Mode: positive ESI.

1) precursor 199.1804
69.070 3
72.044 3
74.096 100 C4H12N+
80.048 3
83.086 6 C6H11+
89.039 3
93.070 4
97.065 3
100.076 34 C5H10NO+ (loss of C6H13N)
107.085 4
121.101 5 C9H13+ (loss of C2H10N2O)
123.080 4
125.003 5
135.080 5
135.117 2
139.076 6
158.003 6
163.075 3
167.069 3
176.013 6
181.122 6
199.180 80 C11H23N2O+ precursor
Annotation: C11H23N2O+; most likely C11H22N2O as [M+H]+. No structure assigned. Likely class: Organic carbonic acids and derivatives. Retention 9 s.
Structure candidates for C11H22N2O [M+H]+, most likely first: 3-cyclohexyl-1,1-diethylurea, CCN(CC)C(=O)NC1CCCCC1 (0.25) | 3-(cyclopentylmethyl)-1,1-diethylurea, CCN(CC)C(=O)NCC1CCCC1 (0.06) | not listed (0.69)

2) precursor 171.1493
46.065 13 C2H8N+
69.070 2 C5H9+
72.044 19 C3H6NO+ (loss of C6H13N)
83.085 8 C6H11+ (loss of C3H8N2O)
88.908 2
89.071 38 C3H9N2O+ (loss of C6H10)
93.070 3 C7H9+ (loss of C2H10N2O)
97.065 2 C6H9O+ (loss of C3H10N2)
97.101 3 C7H13+ (loss of C2H6N2O)
107.086 3 C8H11+ (loss of CH8N2O)
111.044 5
111.081 9 C7H11O+ (loss of C2H8N2)
112.856 2
125.096 6 C8H13O+ (loss of CH6N2)
128.008 2
129.934 3
129.979 1
142.978 3
145.969 2
147.945 8
148.018 3
148.977 3
153.055 3
153.091 4
171.149 100 C9H19N2O+ precursor
Annotation: C9H19N2O+; most likely C9H18N2O as [M+H]+. No structure assigned. Retention 13 s.
Structure candidates for C9H18N2O [M+H]+, most likely first: 3-Cyclohexyl-1,1-dimethylurea, CN(C)C(=O)NC1CCCCC1 (0.44) | not listed (0.56)

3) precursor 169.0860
43.018 7 C2H3O+
53.971 2
81.070 26 C6H9+ (loss of C3H4O3)
92.100 2
95.086 4
99.080 3
105.070 2
109.065 100 C7H9O+ (loss of C2H4O2)
109.101 3
111.044 10 C6H7O2+ (loss of C3H6O)
111.092 4
123.080 37 C8H11O+ (loss of CH2O2)
123.117 6
127.076 8 C7H11O2+ (loss of C2H2O)
127.972 3
141.091 8 C8H13O2+ (loss of CO)
145.983 4
151.075 9 C9H11O2+ (loss of H2O)
151.112 2
169.086 45 C9H13O3+ precursor
Annotation: C9H13O3+; most likely C9H12O3 as [M+H]+. No structure assigned. Retention 14 s.
Structure candidates for C9H12O3 [M+H]+, most likely first: 3-methyl-2-(3-oxobutyl)-2H-furan-5-one, CC(=O)CCC1OC(=O)C=C1C (0.14) | 3,5-dimethyl-5-(2-oxopropyl)furan-2-one, CC(=O)CC1(C)C=C(C)C(=O)O1 (0.14) | CC(=O)CCC1=C(C)COC1=O (in silico) (0.05) | not listed (0.67)

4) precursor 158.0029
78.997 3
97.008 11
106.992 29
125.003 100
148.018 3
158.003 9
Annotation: Unknown. Retention 19 s.

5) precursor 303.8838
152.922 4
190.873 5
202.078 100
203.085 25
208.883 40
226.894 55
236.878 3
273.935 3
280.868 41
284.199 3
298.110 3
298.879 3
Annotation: Not annotated. Retention 25 s.

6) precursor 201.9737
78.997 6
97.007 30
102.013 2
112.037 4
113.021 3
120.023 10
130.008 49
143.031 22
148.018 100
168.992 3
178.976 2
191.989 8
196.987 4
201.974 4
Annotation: No confident match or formula. Retention 30 s.

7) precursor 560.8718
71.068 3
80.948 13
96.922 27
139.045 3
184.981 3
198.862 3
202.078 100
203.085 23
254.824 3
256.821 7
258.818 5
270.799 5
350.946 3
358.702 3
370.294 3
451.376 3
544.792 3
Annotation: No annotation. Retention 32 s.

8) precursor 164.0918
58.065 4 C3H8N+
59.936 3
60.044 15 C2H6NO+
71.025 4
72.044 29 C3H6NO+ (loss of C3H8O3)
74.060 4
74.883 4
83.049 7
84.044 18 C4H6NO+ (loss of C2H8O3)
85.028 14
86.060 9 C4H8NO+ (loss of C2H6O3)
88.882 3
100.076 10 C5H10NO+ (loss of CH2O2 + H2O)
102.091 11 C5H12NO+ (loss of CH2O3)
104.070 5
115.038 3
118.050 3
120.102 23
120.966 3
128.071 11 C6H10NO2+ (loss of 2 H2O)
132.066 14
146.081 100 C6H12NO3+ (loss of H2O)
164.092 57 C6H14NO4+ precursor
Annotation: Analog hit: a known compound | OCCCNCC(O)C(O)CO | [M+H]+ | delta -16.0313 | -CH4. That gives C6H13NO4 ([M+H]+). The link is tentative. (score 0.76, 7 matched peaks). Retention 33 s.

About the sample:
Listed for the study as a whole: Synechococcus, environmental samples
Instrument: Orbitrap Exploris 480
Preparation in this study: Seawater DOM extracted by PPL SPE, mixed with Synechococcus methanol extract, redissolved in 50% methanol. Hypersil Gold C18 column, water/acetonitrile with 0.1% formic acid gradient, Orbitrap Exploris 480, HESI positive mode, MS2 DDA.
Run details: material: DOM extract with medium algal extract (15 ug); method: Pos mode, MS2, Orbitrap Exploris 480, C18
Project: DOM Interlab Ring Trial LCMS - Lab 26
